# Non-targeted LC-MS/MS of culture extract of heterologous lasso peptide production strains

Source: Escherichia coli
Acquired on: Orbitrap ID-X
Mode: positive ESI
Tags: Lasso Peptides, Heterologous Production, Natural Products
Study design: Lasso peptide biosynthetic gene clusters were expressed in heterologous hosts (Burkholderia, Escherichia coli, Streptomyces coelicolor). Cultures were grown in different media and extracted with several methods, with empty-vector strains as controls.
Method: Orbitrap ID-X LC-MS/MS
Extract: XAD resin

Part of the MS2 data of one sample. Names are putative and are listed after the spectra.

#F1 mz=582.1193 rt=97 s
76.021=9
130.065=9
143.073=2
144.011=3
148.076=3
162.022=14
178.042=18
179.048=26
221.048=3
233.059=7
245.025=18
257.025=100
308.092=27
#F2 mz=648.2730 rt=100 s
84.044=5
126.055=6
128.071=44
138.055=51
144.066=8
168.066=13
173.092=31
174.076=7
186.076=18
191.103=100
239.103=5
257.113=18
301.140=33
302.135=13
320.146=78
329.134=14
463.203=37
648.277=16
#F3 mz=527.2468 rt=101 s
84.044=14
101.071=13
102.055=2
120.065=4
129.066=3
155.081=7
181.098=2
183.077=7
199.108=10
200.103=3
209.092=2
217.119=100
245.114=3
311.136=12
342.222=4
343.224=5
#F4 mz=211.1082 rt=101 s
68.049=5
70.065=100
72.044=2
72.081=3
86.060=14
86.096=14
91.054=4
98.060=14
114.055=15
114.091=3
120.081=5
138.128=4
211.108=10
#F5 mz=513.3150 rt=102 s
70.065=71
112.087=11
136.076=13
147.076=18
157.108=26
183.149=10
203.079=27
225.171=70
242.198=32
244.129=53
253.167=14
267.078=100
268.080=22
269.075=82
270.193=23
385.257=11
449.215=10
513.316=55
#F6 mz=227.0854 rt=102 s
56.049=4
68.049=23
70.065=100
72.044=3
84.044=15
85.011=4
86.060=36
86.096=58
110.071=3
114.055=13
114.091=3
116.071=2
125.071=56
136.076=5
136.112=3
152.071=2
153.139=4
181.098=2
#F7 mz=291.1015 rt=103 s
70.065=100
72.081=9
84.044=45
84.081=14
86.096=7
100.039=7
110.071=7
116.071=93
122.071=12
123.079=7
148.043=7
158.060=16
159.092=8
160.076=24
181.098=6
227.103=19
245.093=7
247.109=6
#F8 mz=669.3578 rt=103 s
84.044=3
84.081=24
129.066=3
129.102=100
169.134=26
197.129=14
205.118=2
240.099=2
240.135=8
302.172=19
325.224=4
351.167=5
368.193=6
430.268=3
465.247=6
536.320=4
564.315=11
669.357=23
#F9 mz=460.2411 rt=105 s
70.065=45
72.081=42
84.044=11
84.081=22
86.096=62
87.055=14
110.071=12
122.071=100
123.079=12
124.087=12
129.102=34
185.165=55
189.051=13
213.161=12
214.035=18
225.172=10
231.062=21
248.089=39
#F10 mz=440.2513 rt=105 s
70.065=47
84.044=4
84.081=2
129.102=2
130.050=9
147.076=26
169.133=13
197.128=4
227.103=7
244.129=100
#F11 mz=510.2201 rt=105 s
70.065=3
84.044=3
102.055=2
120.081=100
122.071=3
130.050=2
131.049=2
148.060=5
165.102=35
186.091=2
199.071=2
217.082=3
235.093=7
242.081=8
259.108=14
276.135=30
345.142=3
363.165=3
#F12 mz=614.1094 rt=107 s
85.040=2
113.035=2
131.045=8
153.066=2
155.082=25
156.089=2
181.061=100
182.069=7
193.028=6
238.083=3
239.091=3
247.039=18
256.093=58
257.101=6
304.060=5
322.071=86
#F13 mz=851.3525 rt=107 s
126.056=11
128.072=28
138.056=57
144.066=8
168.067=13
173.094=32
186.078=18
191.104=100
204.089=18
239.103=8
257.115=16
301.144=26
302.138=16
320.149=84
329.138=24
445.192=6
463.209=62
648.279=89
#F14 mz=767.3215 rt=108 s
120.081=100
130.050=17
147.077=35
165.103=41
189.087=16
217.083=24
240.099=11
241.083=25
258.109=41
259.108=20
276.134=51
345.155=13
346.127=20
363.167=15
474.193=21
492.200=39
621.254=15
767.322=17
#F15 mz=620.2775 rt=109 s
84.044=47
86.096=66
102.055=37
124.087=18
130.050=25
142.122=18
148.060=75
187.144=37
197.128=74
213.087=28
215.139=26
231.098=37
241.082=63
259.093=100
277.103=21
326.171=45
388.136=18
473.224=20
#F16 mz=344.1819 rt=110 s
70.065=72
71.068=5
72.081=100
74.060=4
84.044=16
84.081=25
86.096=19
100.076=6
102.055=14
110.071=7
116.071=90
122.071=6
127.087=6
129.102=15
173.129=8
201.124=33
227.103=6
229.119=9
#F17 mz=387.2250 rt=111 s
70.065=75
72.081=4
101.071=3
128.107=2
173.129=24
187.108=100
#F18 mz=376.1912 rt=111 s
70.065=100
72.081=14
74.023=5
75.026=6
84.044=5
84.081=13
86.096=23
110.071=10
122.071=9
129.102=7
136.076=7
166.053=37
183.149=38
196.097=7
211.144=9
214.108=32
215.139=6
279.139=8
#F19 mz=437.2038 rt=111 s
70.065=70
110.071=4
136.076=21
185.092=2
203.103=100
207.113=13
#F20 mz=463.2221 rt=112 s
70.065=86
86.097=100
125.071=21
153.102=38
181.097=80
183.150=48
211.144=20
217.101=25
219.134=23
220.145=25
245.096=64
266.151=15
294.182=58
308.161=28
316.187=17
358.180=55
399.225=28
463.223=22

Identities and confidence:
F1 (582.1193): Not annotated.
F2 (648.2730): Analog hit: (NAG)(anNAM)-Aem | CC(=O)NC1C(OC2C3COC(O3)C(NC(C)=O)C2OC(C)C(=O)NC(C)C(=O)NC(CCC(=O)NC(CCCC(N)C(=O)O)C(=O)O)C(=O)O)OC(CO)C(O)C1O | [M+H]+ | delta -203.0794 | -C8H13NO5. Likely C26H41N5O14, observed as [M+H]+. The link is tentative.
Peak assignments: 126.055 C6H8NO2+ | 144.066 C6H10NO3+ | 168.066 C8H10NO3+ | 173.092 C7H13N2O3+ | 174.076 C7H12NO4+ | 186.076 C8H12NO4+ | 191.103 C7H15N2O4+ | 239.103 C11H15N2O4+ | 257.113 C11H17N2O5+ | 301.140 C13H21N2O6+ | 302.135 C12H20N3O6+ | 320.146 C12H22N3O7+ | 648.277 C26H42N5O14+ (precursor)
F3 (527.2468): Likely formula C22H34N6O9 ([M+H]+, ion C22H35N6O9+). Likely class: Polypeptides. Confidence 0.99.
Peak assignments: 84.044 C4H6NO+ | 101.071 C4H9N2O+ | 120.065 C4H10NO3+ | 155.081 C7H11N2O2+ | 183.077 C8H11N2O3+ | 199.108 C9H15N2O3+ | 217.119 C9H17N2O4+ | 311.136 C13H19N4O5+
Structure candidates for C22H34N6O9 [M+H]+, most likely first: CC(NC(=O)C1CCC(=O)N1)C(=O)NC(CCC(N)=O)C(=O)N1CCCC1C(=O)NC(C(=O)O)C(C)O (in silico), p=18% | other, p=82%
F4 (211.1082): Likely formula C10H14N2O3 ([M+H]+, ion C10H15N2O3+). Likely class: Carboxylic acids and derivatives.
Peak assignments: 68.049 C4H6N+ (C6H9NO3 lost) | 70.065 C4H8N+ (C6H7NO3 lost) | 86.060 C4H8NO+ (C6H7NO2 lost) | 86.096 C5H12N+ (C5H3NO3 lost) | 98.060 C5H8NO+ (C5H7NO2 lost) | 114.055 C5H8NO2+ (C5H7NO lost) | 120.081 C8H10N+ (C2H5NO3 lost) | 211.108 C10H15N2O3+ (precursor)
Structure candidates for C10H14N2O3 [M+H]+, most likely first: Cyclic-Pro-hyp, O=C1C2CC(O)CN2C(=O)C2CCCN12, p=35% | other, p=65%
F5 (513.3150): Likely formula C22H40N8O6 ([M+H]+, ion C22H41N8O6+). Likely class: Polypeptides.
Peak assignments: 70.065 C4H8N+ | 112.087 C5H10N3+ | 136.076 C8H10NO+ | 147.076 C5H11N2O3+ | 157.108 C6H13N4O+ | 183.149 C10H19N2O+ | 225.171 C11H21N4O+ | 242.198 C11H24N5O+ | 244.129 C10H18N3O4+ | 253.167 C12H21N4O2+ | 267.078 C15H11N2O3+ | 270.193 C12H24N5O2+ | 513.316 C22H41N8O6+ (precursor)
F6 (227.0854): Composition C10H15N2O2S+; not identified further. This ion alone may not settle the call. Confidence 0.97.
Peak assignments: 68.049 C4H6N+ (C6H9NO2S lost) | 70.065 C4H8N+ (C6H7NO2S lost) | 84.044 C4H6NO+ (C6H9NOS lost) | 86.060 C4H8NO+ (C6H7NOS lost) | 86.096 C5H12N+ (C5H3NO2S lost) | 114.055 C5H8NO2+ (C5H7NS lost) | 125.071 C6H9N2O+ (C4H6OS lost) | 136.076 C8H10NO+ (C2H5NOS lost)
F7 (291.1015): Likely formula C11H18N2O5S ([M+H]+, ion C11H19N2O5S+). Likely class: Carboxylic acids and derivatives. Confidence 0.99.
Peak assignments: 70.065 C4H8N+ | 72.081 C4H10N+ | 84.044 C4H6NO+ | 84.081 C5H10N+ | 86.096 C5H12N+ | 100.039 C4H6NO2+ (C7H13NO3S lost) | 116.071 C5H10NO2+ (C6H9NO3S lost) | 148.043 C5H10NO2S+ (C6H9NO3 lost) | 158.060 C10H8NO+ (CH11NO4S lost) | 159.092 C10H11N2+ (CH8O5S lost) | 160.076 C10H10NO+ (CH9NO4S lost) | 181.098 C9H13N2O2+ (C2H6O3S lost) | 227.103 C10H15N2O4+ (CH4OS lost)
Structure candidates for C11H18N2O5S [M+H]+, most likely first: CS(=O)CCC(NC=O)C(=O)N1CCCC1C(=O)O (in silico), p=19% | CSCCC(NC(=O)O)C(=O)N1CCCC1C(=O)O (in silico), p=5% | other, p=76%
F8 (669.3578): Likely formula C29H48N8O10 ([M+H]+, ion C29H49N8O10+). Likely class: Polypeptides.
Peak assignments: 84.081 C5H10N+ | 129.102 C6H13N2O+ | 169.134 C9H17N2O+ | 197.129 C10H17N2O2+ | 240.135 C11H18N3O3+ | 368.193 C16H26N5O5+ | 564.315 C26H42N7O7+ (C3H7NO3 lost) | 669.357 C29H49N8O10+ (precursor)
Structure candidates for C29H48N8O10 [M+H]+, most likely first: CC(C)C(NC(=O)C1CCCN1C(=O)C(CCCCN)NC(=O)C(CCC(N)=O)NC(=O)C1CCC(=O)N1)C(=O)NC(CO)C(=O)O (in silico), p=16% | other, p=84%
F9 (460.2411): Likely formula C19H33N5O8 ([M+H]+, ion C19H34N5O8+). Confidence 0.98.
Peak assignments: 70.065 C4H8N+ | 72.081 C4H10N+ | 84.044 C4H6NO+ | 84.081 C5H10N+ | 86.096 C5H12N+ | 87.055 C3H7N2O+ | 110.071 C5H8N3+ | 122.071 C6H8N3+ | 123.079 C6H9N3+• | 124.087 C6H10N3+ | 129.102 C6H13N2O+ | 185.165 C10H21N2O+ | 189.051 C6H9N2O5+ | 213.161 C11H21N2O2+ | 231.062 C8H11N2O6+
F10 (440.2513): Likely formula C20H33N5O6 ([M+H]+, ion C20H34N5O6+). Confidence 1.00.
Peak assignments: 70.065 C4H8N+ | 130.050 C5H8NO3+ | 147.076 C5H11N2O3+ | 169.133 C9H17N2O+ | 197.128 C10H17N2O2+ | 227.103 C10H15N2O4+ | 244.129 C10H18N3O4+ (C10H16N2O2 lost)
Structure candidates for C20H33N5O6 [M+H]+, most likely first: CC(C)C(NC(=O)C1CCCN1)C(=O)N1CCCC1C(=O)NC(CCC(N)=O)C(=O)O (in silico), p=22% | other, p=78%
F11 (510.2201): Likely formula C22H31N5O9 ([M+H]+, ion C22H32N5O9+). Likely class: Polypeptides. Confidence 0.99.
Peak assignments: 120.081 C8H10N+ | 148.060 C5H10NO4+ | 165.102 C9H13N2O+ | 235.093 C8H15N2O6+ | 242.081 C14H12NO3+ | 259.108 C14H15N2O3+ | 276.135 C14H18N3O3+
Structure candidates for C22H31N5O9 [M+H]+, most likely first: NC(=O)CCC(NC(=O)C(N)Cc1ccccc1)C(=O)NC(CO)C(=O)NC(CCC(=O)O)C(=O)O (in silico), p=22% | other, p=78%
F12 (614.1094): Not annotated.
F13 (851.3525): Likely formula C34H54N6O19 ([M+H]+, ion C34H55N6O19+). Likely class: Carboxylic acids and derivatives. Confidence 0.94.
Peak assignments: 126.056 C6H8NO2+ | 128.072 C6H10NO2+ | 138.056 C7H8NO2+ | 144.066 C6H10NO3+ | 186.078 C9H8N5+ | 191.104 C8H11N6+ | 204.089 C9H10N5O+ | 239.103 C11H15N2O4+ | 257.115 C12H13N6O+ | 302.138 C17H20NO4+ | 320.149 C17H22NO5+ | 329.138 C19H21O5+
Structure candidates for C34H54N6O19 [M+H]+, most likely first: (NAG)(anNAM)-Aem, CC(=O)NC1C(OC2C3COC(O3)C(NC(C)=O)C2OC(C)C(=O)NC(C)C(=O)NC(CCC(=O)NC(CCCC(N)C(=O)O)C(=O)O)C(=O)O)OC(CO)C(O)C1O, p=6% | CC(=O)NC1C(OC2C3COC(O3)C(NC(C)=O)C2OC(C)C(=O)NC(C)C(=O)NC(CCC(=O)O)C(=O)NC(CCCC(N)C(=O)O)C(=O)O)OC(CO)C(O)C1O, p=5% | other, p=89%
F14 (767.3215): Likely formula C32H46N8O14 ([M+H]+, ion C32H47N8O14+). Likely class: Polypeptides. Confidence 0.96.
Peak assignments: 120.081 C8H10N+ | 130.050 C5H8NO3+ | 147.077 C5H11N2O3+ | 165.103 C9H13N2O+ | 189.087 C7H13N2O4+ | 259.108 C14H15N2O3+ | 276.134 C14H18N3O3+ | 767.322 C32H47N8O14+ (precursor)
Structure candidates for C32H46N8O14 [M+H]+, most likely first: NC(=O)CCC(NC(=O)C(CCC(=O)O)NC(=O)C(CCC(=O)O)NC(=O)C(CO)NC(=O)C(CCC(N)=O)NC(=O)C(N)Cc1ccccc1)C(=O)O, p=48% | other, p=52%
F15 (620.2775): Likely formula C25H41N5O13 ([M+H]+, ion C25H42N5O13+). Likely class: Polypeptides.
Peak assignments: 84.044 C4H6NO+ | 86.096 C5H12N+ | 102.055 C4H8NO2+ | 124.087 C6H10N3+ | 130.050 C5H8NO3+ | 142.122 C8H16NO+ | 148.060 C5H10NO4+ | 187.144 C9H19N2O2+ | 197.128 C10H17N2O2+ | 213.087 C9H13N2O4+ | 215.139 C10H19N2O3+ | 231.098 C9H15N2O5+ | 241.082 C10H13N2O5+ | 259.093 C10H15N2O6+ | 277.103 C10H17N2O7+ | 326.171 C15H24N3O5+ | 388.136 C15H22N3O9+
Structure candidates for C25H41N5O13 [M+H]+, most likely first: CC(C)CC(N)C(=O)NC(C(=O)NC(CCC(=O)O)C(=O)NC(CCC(=O)O)C(=O)NC(CCC(=O)O)C(=O)O)C(C)O (in silico), p=9% | CCC(C)C(N)C(=O)NC(C(=O)NC(CCC(=O)O)C(=O)NC(CCC(=O)O)C(=O)NC(CCC(=O)O)C(=O)O)C(C)O (in silico), p=4% | other, p=87%
F16 (344.1819): Likely formula C15H25N3O6 ([M+H]+, ion C15H26N3O6+). Likely class: Carboxylic acids and derivatives. Confidence 0.96.
Peak assignments: 70.065 C4H8N+ | 72.081 C4H10N+ | 84.044 C4H6NO+ | 84.081 C5H10N+ | 86.096 C5H12N+ | 100.076 C5H10NO+ | 102.055 C4H8NO2+ | 110.071 C5H8N3+ | 116.071 C5H10NO2+ | 122.071 C6H8N3+ | 127.087 C6H11N2O+ | 129.102 C6H13N2O+ | 173.129 C8H17N2O2+ (C7H9NO4 lost) | 201.124 C9H17N2O3+ (C6H9NO3 lost) | 227.103 C10H15N2O4+ (C5H11NO2 lost) | 229.119 C10H17N2O4+ (C5H9NO2 lost)
Structure candidates for C15H25N3O6 [M+H]+, most likely first: Val-Glu-Pro, CC(C)C(N)C(=O)NC(CCC(=O)O)C(=O)N1CCCC1C(=O)O, p=38% | Glu-Val-Pro, CC(C)C(NC(=O)C(N)CCC(=O)O)C(=O)N1CCCC1C(=O)O, p=11% | other, p=51%
F17 (387.2250): Likely formula C17H30N4O6 ([M+H]+, ion C17H31N4O6+).
Peak assignments: 70.065 C4H8N+ | 173.129 C8H17N2O2+ | 187.108 C8H15N2O3+
Structure candidates for C17H30N4O6 [M+H]+, most likely first: CC(NC(=O)C1CCCN1C(=O)C(NC(=O)C(N)C(C)O)C(C)C)C(=O)O (in silico), p=21% | other, p=79%
F18 (376.1912): Likely formula C16H29N3O5S ([M+H]+, ion C16H30N3O5S+). Confidence 1.00.
Peak assignments: 70.065 C4H8N+ | 72.081 C4H10N+ | 74.023 C2H4NO2+ | 75.026 C3H7S+ | 84.044 C4H6NO+ | 84.081 C5H10N+ | 86.096 C5H12N+ | 110.071 C5H8N3+ | 122.071 C6H8N3+ | 129.102 C6H13N2O+ | 136.076 C8H10NO+ | 166.053 C5H12NO3S+ | 183.149 C10H19N2O+ (C6H11NO4S lost) | 196.097 C10H14NO3+ (C6H16N2O2S lost) | 211.144 C11H19N2O2+ (C5H11NO3S lost) | 214.108 C10H16NO4+ (C6H14N2OS lost) | 215.139 C10H19N2O3+ (C6H11NO2S lost) | 279.139 C11H23N2O4S+ (C5H7NO lost)
F19 (437.2038): Likely formula C20H28N4O7 ([M+H]+, ion C20H29N4O7+). Likely class: Polypeptides.
Peak assignments: 70.065 C4H8N+ | 136.076 C8H10NO+ | 203.103 C8H15N2O4+ | 207.113 C11H15N2O2+
Structure candidates for C20H28N4O7 [M+H]+, most likely first: CC(NC(=O)C(N)Cc1ccc(O)cc1)C(=O)N1CCCC1C(=O)NC(CO)C(=O)O (in silico), p=10% | CC(N)C(=O)NC(Cc1ccc(O)cc1)C(=O)N1CCCC1C(=O)NC(CO)C(=O)O (in silico), p=6% | other, p=84%
F20 (463.2221): Likely formula C19H34N4O7S ([M+H]+, ion C19H35N4O7S+). Likely class: Polypeptides. Confidence 0.99.
Peak assignments: 70.065 C4H8N+ | 86.097 C5H12N+ | 125.071 C6H9N2O+ | 153.102 C8H13N2O+ | 181.097 C9H13N2O2+ | 183.150 C10H19N2O+ | 211.144 C11H19N2O2+ | 219.134 C9H19N2O4+ | 220.145 C12H18N3O+ | 266.151 C13H20N3O3+ (C6H15NO4S lost) | 294.182 C15H24N3O3+ (C4H11NO4S lost) | 308.161 C15H22N3O4+ (C4H13NO3S lost) | 316.187 C14H26N3O5+ (C5H9NO2S lost) | 358.180 C16H28N3O4S+ (C3H7NO3 lost) | 399.225 C18H31N4O6+ (CH4OS lost) | 463.223 C19H35N4O7S+ (precursor)
Structure candidates for C19H34N4O7S [M+H]+, most likely first: CCC(C)C(NC(=O)C1CCCN1C(=O)C(N)CCS(C)=O)C(=O)NC(CO)C(=O)O (in silico), p=16% | other, p=84%
